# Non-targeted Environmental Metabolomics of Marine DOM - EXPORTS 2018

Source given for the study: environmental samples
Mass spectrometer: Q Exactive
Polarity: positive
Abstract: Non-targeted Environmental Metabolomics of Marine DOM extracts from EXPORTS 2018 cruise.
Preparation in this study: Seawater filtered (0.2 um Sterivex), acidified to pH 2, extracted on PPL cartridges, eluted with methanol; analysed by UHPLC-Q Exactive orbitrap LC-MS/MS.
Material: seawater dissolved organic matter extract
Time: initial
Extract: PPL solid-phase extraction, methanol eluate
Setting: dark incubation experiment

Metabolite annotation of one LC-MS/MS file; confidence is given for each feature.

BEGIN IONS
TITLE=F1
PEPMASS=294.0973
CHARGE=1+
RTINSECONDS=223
294.0980 20 precursor
276.1229 23
276.0868 100 C14H14NO5+ (H2O lost)
262.1041 8
248.1269 8
230.0812 9 C13H12NO3+ (CH2O2 + H2O lost)
216.1019 16 C13H14NO2+ (CH2O4 lost)
208.0970 38 C11H14NO3+ (C3H2O3 lost)
180.1019 9 C10H14NO2+
124.0758 25 C7H10NO+
END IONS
Ion C14H16NO6+, likely [M+H]+ of C14H15NO6; structure open.

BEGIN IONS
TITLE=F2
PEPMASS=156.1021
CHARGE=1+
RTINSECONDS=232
156.1020 100 precursor
139.0753 2 C8H11O2+ (NH3 lost)
138.0913 2 C8H12NO+ (H2O lost)
128.1070 22 C7H14NO+ (CO lost)
125.0597 9 C7H9O2+ (CH5N lost)
124.0758 19 C7H10NO+ (CH4O lost)
111.0804 2 C7H11O+ (CH3NO lost)
110.1046 2
86.0602 2 C4H8NO+ (C4H6O lost)
85.1014 2 C6H13+ (C2HNO2 lost)
END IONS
Ion C8H14NO2+, likely [M+H]+ of C8H13NO2; structure open.

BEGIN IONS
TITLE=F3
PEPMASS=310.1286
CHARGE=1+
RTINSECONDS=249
310.1290 100 precursor
293.1452 23
292.1554 19
292.1185 79 C15H18NO5+ (H2O lost)
278.1024 18 C14H16NO5+ (CH4O lost)
264.1228 39 C14H18NO4+ (CH2O2 lost)
246.1124 38 C14H16NO3+ (CH2O2 + H2O lost)
232.0971 39 C13H14NO3+ (C2H6O3 lost)
204.1014 25 C12H14NO2+
138.0914 47 C8H12NO+
END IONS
Ion C15H20NO6+, likely [M+H]+ of C15H19NO6; structure open.

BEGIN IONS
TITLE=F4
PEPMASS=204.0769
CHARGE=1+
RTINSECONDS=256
204.0776 22 precursor
187.0966 2
169.0865 1
160.0871 100 C9H10N3+ (CO2 lost)
158.0715 18 C9H8N3+ (CH2O2 lost)
141.0909 2
133.0761 2
130.0653 2
118.0652 2
103.0543 10 C8H7+
END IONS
Ion C10H10N3O2+, likely [M+H]+ of C10H9N3O2; structure open.

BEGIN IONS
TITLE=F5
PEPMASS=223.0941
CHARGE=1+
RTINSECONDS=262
223.0945 100 precursor
205.1211 9
177.1269 6
163.1119 9
159.1170 5
145.1013 4
135.1169 7
121.1014 3 C9H13+
109.0649 14 C7H9O+
97.0649 5 C6H9O+
END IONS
Ion C10H16NaO4+, likely [M+Na]+ of C10H16O4; structure open.

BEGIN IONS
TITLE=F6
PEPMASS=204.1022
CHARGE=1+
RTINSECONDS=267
204.1020 54 precursor
173.0836 3
162.1027 2
160.0870 2
158.0600 2
130.0652 100 C9H8N+ (C3H6O2 lost)
75.0444 20 C3H7O2+
END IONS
Composition C12H14NO2+; not identified further.

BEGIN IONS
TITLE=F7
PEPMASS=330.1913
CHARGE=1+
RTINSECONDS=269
313.1281 55
312.1803 63 C16H26NO5+ (H2O lost)
295.1538 32 C16H23O5+ (H2O + NH3 lost)
295.1178 97
294.1696 54 C16H24NO4+ (2 H2O lost)
277.1072 52
267.1225 47 C14H19O5+ (C2H9NO lost)
249.1123 68 C14H17O4+ (C2H11NO2 lost)
109.0649 100 C7H9O+
94.0652 41 C6H8N+
END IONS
Composition C16H28NO6+; not identified further.

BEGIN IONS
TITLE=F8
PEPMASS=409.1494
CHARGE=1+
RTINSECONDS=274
409.1481 100 precursor
391.1379 46 C20H23O8+ (H2O lost)
373.1711 23
373.1237 25
363.1437 27 C19H23O7+ (CH2O2 lost)
345.1342 41 C19H21O6+ (CH2O2 + H2O lost)
327.1597 25
327.1230 33 C19H19O5+ (CH6O4 lost)
299.1282 28 C18H19O4+
281.1171 20 C18H17O3+
END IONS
Composition C20H25O9+; not identified further.

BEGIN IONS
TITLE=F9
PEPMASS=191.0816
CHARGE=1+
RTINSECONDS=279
191.0817 100 precursor
173.0711 11 C10H9N2O+ (H2O lost)
149.0963 1
145.1010 1
145.0760 4 C9H9N2+ (CH2O2 lost)
131.0855 1
118.0652 3 C8H8N+ (C2H3NO2 lost)
117.0700 1 C9H9+ (CH2N2O2 lost)
91.0543 1 C7H7+
83.0858 1
END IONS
Ion C10H11N2O2+, likely [M+H]+ of C10H10N2O2; structure open.

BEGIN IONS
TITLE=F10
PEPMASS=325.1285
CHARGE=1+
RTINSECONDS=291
325.1270 100 precursor
307.1580 43
307.1181 60 C16H19O6+ (H2O lost)
289.1076 38 C16H17O5+ (2 H2O lost)
279.1236 53 C15H19O5+ (CH2O2 lost)
261.1125 69 C15H17O4+ (CH2O2 + H2O lost)
233.1175 40 C14H17O3+ (C2H4O4 lost)
219.1015 39 C13H15O3+
215.1069 43 C14H15O2+
187.1117 39 C13H15O+
END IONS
Ion C16H21O7+, likely [M+H]+ of C16H20O7; structure open.

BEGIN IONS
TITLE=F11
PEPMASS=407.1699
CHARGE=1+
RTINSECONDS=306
407.1694 100 precursor
389.1601 32 C21H25O7+ (H2O lost)
371.1493 24 C21H23O6+ (2 H2O lost)
361.1663 13
343.1549 25 C20H23O5+ (CH2O2 + H2O lost)
343.1171 11 C19H19O6+ (C2H8O2 lost)
325.1435 20 C20H21O4+ (CH6O4 lost)
315.1591 13 C19H23O4+ (C2H4O4 lost)
297.1487 19 C19H21O3+
283.1336 13 C18H19O3+
END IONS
Ion C21H27O8+, likely [M+H]+ of C21H26O8; structure open.

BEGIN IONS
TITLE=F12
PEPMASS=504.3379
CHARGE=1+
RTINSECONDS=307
487.3112 32 C22H47O11+ (NH3 lost)
239.1492 11 C10H23O6+
187.1328 23 C10H19O3+
177.1122 14 C8H17O4+
143.1067 27 C8H15O2+
133.0860 75 C6H13O3+
99.0805 48 C6H11O+
89.0598 100 C4H9O2+
87.0442 19 C4H7O2+
81.0701 18 C6H9+
END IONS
Ion C22H50NO11+, likely [M+NH4]+ of C22H46O11; structure open. Class: Organooxygen compounds.

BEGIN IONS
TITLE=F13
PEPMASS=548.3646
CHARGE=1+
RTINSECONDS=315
531.3375 27 C24H51O12+ (NH3 lost)
283.1750 6
239.1494 7
177.1123 21 C8H17O4+
143.1068 11
133.0860 75 C6H13O3+
99.0805 26
89.0598 100 C4H9O2+
87.0442 15 C4H7O2+
81.0702 9
END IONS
Level 3: related to the [M+NH4]+ ion of undecaethylene glycol, OCCOCCOCCOCCOCCOCCOCCOCCOCCOCCOCCO, with +C2H4 (+28.0313 Da). (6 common, 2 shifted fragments) Ion C24H54NO12+, neutral C24H50O12. The scaffold is a hypothesis.

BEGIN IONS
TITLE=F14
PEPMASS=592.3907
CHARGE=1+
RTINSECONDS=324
575.3636 22 C26H55O13+ (NH3 lost)
239.1487 6 C10H23O6+
187.1334 11 C10H19O3+
177.1122 18 C8H17O4+
143.1067 13 C8H15O2+
133.0860 78 C6H13O3+
99.0805 28 C6H11O+
89.0598 100 C4H9O2+
87.0441 14 C4H7O2+
81.0702 10 C6H9+
END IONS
Ion C26H58NO13+, likely [M+NH4]+ of C26H54O13; structure open. Class: Organooxygen compounds.

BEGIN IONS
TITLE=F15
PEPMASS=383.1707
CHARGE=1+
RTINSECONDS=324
365.1596 88 C19H25O7+ (H2O lost)
347.1491 83 C19H23O6+ (2 H2O lost)
329.1382 53 C19H21O5+ (3 H2O lost)
319.1541 85 C18H23O5+ (CH2O2 + H2O lost)
301.1429 100 C18H21O4+ (CH6O4 lost)
273.1479 60 C17H21O3+
259.1330 49 C16H19O3+
255.1379 67 C17H19O2+
241.1229 49 C16H17O2+
217.1229 45 C14H17O2+
END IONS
Ion C19H27O8+, likely [M+H]+ of C19H26O8; structure open.

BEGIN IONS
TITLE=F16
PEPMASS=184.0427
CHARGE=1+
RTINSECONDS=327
149.0417 23
142.0322 100 C6H8NOS+ (C2H2O lost)
138.0909 9
125.0055 31 C6H5OS+ (C2H5NO lost)
116.0166 28 C4H6NOS+ (C4H4O lost)
109.0523 10
98.9899 13 C4H3OS+ (C4H7NO lost)
97.0106 13 C5H5S+ (C3H5NO2 lost)
88.0216 29 C3H6NS+ (C5H4O2 lost)
81.0337 77 C5H5O+
END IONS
Ion C8H10NO2S+, likely [M+H]+ of C8H9NO2S; structure open.

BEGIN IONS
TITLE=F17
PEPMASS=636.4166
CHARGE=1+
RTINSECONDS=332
619.3914 13 C28H59O14+ (NH3 lost)
283.1759 6 C12H27O7+
187.1327 7 C10H19O3+
177.1124 18 C8H17O4+
143.1068 14 C8H15O2+
133.0859 74 C6H13O3+
99.0805 29 C6H11O+
89.0598 100 C4H9O2+
87.0442 19 C4H7O2+
81.0701 8 C6H9+
END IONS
Ion C28H62NO14+, likely [M+NH4]+ of C28H58O14; structure open.

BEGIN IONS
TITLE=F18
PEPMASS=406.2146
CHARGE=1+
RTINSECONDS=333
406.2149 100 precursor
388.2045 74 C23H31ClNO2+ (H2O lost)
306.1256 4 C17H21ClNO2+
216.1386 9 C14H18NO+
188.1434 4 C13H18N+
136.1121 5 C9H14N+
119.0856 15 C9H11+
113.0152 6 C6H6Cl+
93.0699 4 C7H9+
91.0543 11 C7H7+
END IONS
Ion C23H33ClNO3+, likely [M+H]+ of C23H32ClNO3; structure open.
Ranked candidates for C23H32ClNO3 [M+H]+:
  halichlorine, CC1C=CC(O)C=C(Cl)CCOC(=O)C2=CCC3CCCC4(CCCC14)N3C2: 0.19
  something else: 0.81

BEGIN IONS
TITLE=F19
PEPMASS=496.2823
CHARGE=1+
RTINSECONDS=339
496.2827 100 precursor
478.2721 36 C26H41NO5P+ (H2O lost)
461.1778 4
416.3161 33 C26H42NO3+ (HPO3 lost)
415.1741 3
398.3051 29 C26H40NO2+ (H3PO4 lost)
380.2949 6
226.1593 12 C16H20N+
186.1277 20 C13H16N+
160.1125 3 C11H14N+
END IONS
Precursor ion composition C26H43NO6P+; no structure assigned.

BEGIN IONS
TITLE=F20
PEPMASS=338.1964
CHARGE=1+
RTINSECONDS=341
338.1972 21 precursor
321.1692 100 C18H25O5+ (NH3 lost)
321.1328 20
303.1586 30 C18H23O4+ (H2O + NH3 lost)
303.1224 15
265.1071 54 C14H17O5+ (C4H11N lost)
221.1172 25 C13H17O3+
219.1017 24 C13H15O3+
175.1118 26 C12H15O+
159.0807 20 C11H11O+
END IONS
Composition C18H28NO5+; not identified further.

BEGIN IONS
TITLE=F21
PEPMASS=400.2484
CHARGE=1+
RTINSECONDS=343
400.2483 100 precursor
270.2216 4 C19H28N+
215.1670 40 C15H21N+•
214.1590 8 C15H20N+
212.1435 2 C15H18N+
200.1433 16 C14H18N+
187.1355 2
186.1274 1
146.0963 1
144.0807 2 C10H10N+
END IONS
Best ion formula, uncertain: C24H34NO4+.

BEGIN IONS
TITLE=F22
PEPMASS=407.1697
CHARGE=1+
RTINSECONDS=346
407.1684 100 precursor
389.1603 21 C21H25O7+ (H2O lost)
371.1459 8
361.1647 13 C20H25O6+ (CH2O2 lost)
343.1541 16 C20H23O5+ (CH2O2 + H2O lost)
325.1433 9 C20H21O4+ (CH6O4 lost)
315.1589 10 C19H23O4+ (C2H4O4 lost)
297.1483 12 C19H21O3+
255.1387 8 C17H19O2+
119.0854 8 C9H11+
END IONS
Ion C21H27O8+, likely [M+H]+ of C21H26O8; structure open.

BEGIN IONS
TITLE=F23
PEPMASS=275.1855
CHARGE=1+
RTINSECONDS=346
243.1494 96
175.1480 39 C13H19+
171.1018 100 C9H15O3+
147.1167 85 C11H15+
133.1011 57 C10H13+
121.1011 89 C9H13+
119.0853 42 C9H11+
113.0960 91 C7H13O+
99.0805 62 C6H11O+
95.0856 48 C7H11+
END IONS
Ion C14H27O5+, likely [M+H]+ of C14H26O5; structure open.

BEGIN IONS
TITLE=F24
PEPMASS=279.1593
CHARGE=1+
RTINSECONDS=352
279.1589 100 precursor
261.1485 23 C16H21O3+ (H2O lost)
261.1122 15
233.1536 14 C15H21O2+ (CH2O2 lost)
233.1167 14 C14H17O3+ (C2H6O lost)
193.1223 14 C12H17O2+ (C4H6O2 lost)
177.0909 14 C11H13O2+
175.1118 22 C12H15O+
159.1167 13 C12H15+
137.0597 35 C8H9O2+
END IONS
Composition C16H23O4+; not identified further.

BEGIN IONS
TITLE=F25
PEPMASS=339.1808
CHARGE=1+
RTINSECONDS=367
339.1785 36 precursor
321.1705 37 C18H25O5+ (H2O lost)
321.1366 43
303.1595 27 C18H23O4+ (2 H2O lost)
277.1556 44
275.1647 30 C17H23O3+ (CH2O2 + H2O lost)
275.1296 30
155.1067 100 C9H15O2+
113.0962 38 C7H13O+
95.0855 29 C7H11+
END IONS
Composition C18H27O6+; not identified further.

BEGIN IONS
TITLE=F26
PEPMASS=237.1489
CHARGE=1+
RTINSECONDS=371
237.1484 100 precursor
219.1380 23 C14H19O2+ (H2O lost)
219.1019 14
191.1068 17 C12H15O2+ (C2H6O lost)
177.1273 13 C12H17O+ (C2H4O2 lost)
177.0913 15 C11H13O2+ (C3H8O lost)
163.0756 12 C10H11O2+ (C4H10O lost)
159.1171 25 C12H15+ (C2H6O3 lost)
149.0963 15 C10H13O+ (C4H8O2 lost)
135.0805 14 C9H11O+
END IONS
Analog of Eremofortin B (C=C(C)C1CC2(C)C(=CC1=O)C1OC1C(O)C2C); mass difference -12.0000, -C. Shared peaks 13, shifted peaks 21. Ion C14H21O3+, neutral C14H20O3. Treat the relationship as a lead only.

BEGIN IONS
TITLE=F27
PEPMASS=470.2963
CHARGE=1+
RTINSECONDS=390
435.2557 11
347.2081 4
303.1805 7
259.1538 10
215.1280 100 C11H19O4+
133.0861 4 C6H13O3+
125.0962 4 C8H13O+
99.0443 4 C5H7O2+
97.1013 4 C7H13+
89.0597 5 C4H9O2+
END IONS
Ion C21H44NO10+, likely [M+NH4]+ of C21H40O10; structure open.
Ranked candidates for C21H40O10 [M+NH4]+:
  O=C(O)CCCCCCCC(=O)OCCOCCOCCOCCOCCOCCO (in silico): 0.21
  something else: 0.79

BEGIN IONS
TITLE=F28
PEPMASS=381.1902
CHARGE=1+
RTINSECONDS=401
381.1888 100 precursor
363.1807 38 C20H27O6+ (H2O lost)
345.1707 23 C20H25O5+ (2 H2O lost)
335.1852 20 C19H27O5+ (CH2O2 lost)
317.1751 28 C19H25O4+ (CH2O2 + H2O lost)
303.1595 23 C18H23O4+ (C2H6O3 lost)
299.1644 20 C19H23O3+ (CH6O4 lost)
175.1117 16 C12H15O+
165.0913 21 C10H13O2+
121.1012 20 C9H13+
END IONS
Ion C20H29O7+, likely [M+H]+ of C20H28O7; structure open.

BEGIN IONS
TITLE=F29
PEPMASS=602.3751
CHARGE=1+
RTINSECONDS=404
585.3511 9
215.1280 10 C11H19O4+
177.1125 10 C8H17O4+
143.1069 7 C8H15O2+
133.0861 44 C6H13O3+
99.0804 21 C6H11O+
99.0442 100 C5H7O2+
89.0599 62 C4H9O2+
87.0441 10 C4H7O2+
81.0702 7 C6H9+
END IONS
Ion C27H56NO13+, likely [M+NH4]+ of C27H52O13; structure open.

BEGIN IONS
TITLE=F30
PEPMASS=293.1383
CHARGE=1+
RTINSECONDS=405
293.1368 100 precursor
275.1643 18
275.1280 18 C16H19O4+ (H2O lost)
247.1329 16 C15H19O3+ (CH2O2 lost)
233.1164 17 C14H17O3+ (C2H4O2 lost)
229.1226 12 C15H17O2+ (CH2O2 + H2O lost)
201.1277 11 C14H17O+ (C2H4O4 lost)
187.1120 14 C13H15O+
159.1169 11 C12H15+
145.1013 12 C11H13+
END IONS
Composition C16H21O5+; not identified further.

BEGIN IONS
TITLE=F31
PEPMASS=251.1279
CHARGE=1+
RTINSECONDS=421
251.1271 100 precursor
233.1529 15
233.1174 19 C14H17O3+ (H2O lost)
209.1171 33 C12H17O3+ (C2H2O lost)
205.1222 18 C13H17O2+ (CH2O2 lost)
193.0851 39 C11H13O3+ (C3H6O lost)
191.1065 18 C12H15O2+ (C2H4O2 lost)
177.1273 27 C12H17O+ (C2H2O3 lost)
159.1170 16 C12H15+ (C2H4O4 lost)
125.0233 19 C6H5O3+
END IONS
Composition C14H19O4+; not identified further.

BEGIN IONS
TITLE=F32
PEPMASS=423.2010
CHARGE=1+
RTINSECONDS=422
423.2039 100 precursor
405.1918 37 C22H29O7+ (H2O lost)
387.1805 23 C22H27O6+ (2 H2O lost)
359.1854 34 C21H27O5+ (CH2O2 + H2O lost)
341.1752 28 C21H25O4+ (CH6O4 lost)
161.0961 23 C11H13O+
135.0803 22 C9H11O+
121.1011 22 C9H13+
107.0854 25 C8H11+
95.0491 28 C6H7O+
END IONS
Ion C22H31O8+, likely [M+H]+ of C22H30O8; structure open.

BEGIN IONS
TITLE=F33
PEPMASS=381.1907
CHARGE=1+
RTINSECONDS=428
381.1931 100 precursor
364.1816 27
363.1805 52 C20H27O6+ (H2O lost)
346.1745 30
345.1698 36 C20H25O5+ (2 H2O lost)
317.1747 62 C19H25O4+ (CH2O2 + H2O lost)
299.1638 28 C19H23O3+ (CH6O4 lost)
133.1011 28 C10H13+
119.0860 29 C9H11+
95.0856 39 C7H11+
END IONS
Ion C20H29O7+, likely [M+H]+ of C20H28O7; structure open.

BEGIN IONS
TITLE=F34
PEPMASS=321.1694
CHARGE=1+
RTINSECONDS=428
321.1684 100 precursor
303.1590 49 C18H23O4+ (H2O lost)
285.1487 20 C18H21O3+ (2 H2O lost)
275.1642 23 C17H23O3+ (CH2O2 lost)
257.1538 30 C17H21O2+ (CH2O2 + H2O lost)
243.1383 16 C16H19O2+ (C2H6O3 lost)
229.1586 16 C16H21O+ (C2H4O4 lost)
215.1430 14 C15H19O+
159.1170 14 C12H15+
157.1012 15 C12H13+
END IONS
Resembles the [M+H]+ spectrum of Burrodin (C=C1C(=O)OC2CC(C)C3C(O)CC(=O)C3(C)CC12, m/z 265.1434); the precursor differs by +C3H4O. 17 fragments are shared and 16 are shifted. So [M+H]+ of C18H24O5. Treat the relationship as a lead only.

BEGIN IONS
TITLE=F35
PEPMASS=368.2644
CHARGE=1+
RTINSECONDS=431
351.1807 13
333.1699 15
333.1331 3
315.1593 6
305.1749 9
287.1645 8
273.1487 4
269.1530 3
259.1696 4
101.0598 100 C5H9O2+
END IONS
Ion C17H38NO7+, likely [M+NH4]+ of C17H34O7; structure open.

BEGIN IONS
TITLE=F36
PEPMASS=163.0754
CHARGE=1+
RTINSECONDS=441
163.0754 30 precursor
145.1012 2
145.0649 2
140.0296 1
117.0697 1
107.0855 1
105.0336 100 C7H5O+ (C3H6O lost)
95.0491 3
91.0544 2
END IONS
Composition C10H11O2+; not identified further.

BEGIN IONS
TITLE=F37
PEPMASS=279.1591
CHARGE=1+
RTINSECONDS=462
279.1577 100 precursor
261.1484 56 C16H21O3+ (H2O lost)
243.1384 17 C16H19O2+ (2 H2O lost)
233.1534 31 C15H21O2+ (CH2O2 lost)
219.1380 26 C14H19O2+ (C2H4O2 lost)
173.1325 19 C13H17+
159.1169 17 C12H15+
133.1013 17 C10H13+
123.0806 17
107.0854 18 C8H11+
END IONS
Ion C16H23O4+, likely [M+H]+ of C16H22O4; structure open.

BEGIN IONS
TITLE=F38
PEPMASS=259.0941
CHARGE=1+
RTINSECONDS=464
259.0949 100 precursor
241.1224 20
213.1278 19
199.1119 18
171.1170 29
157.1007 26 C12H13+
121.1012 18 C9H13+
109.1012 20 C8H13+
95.0856 20 C7H11+
93.0699 20 C7H9+
END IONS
Composition C13H16NaO4+; not identified further. This ion alone may not settle the call.
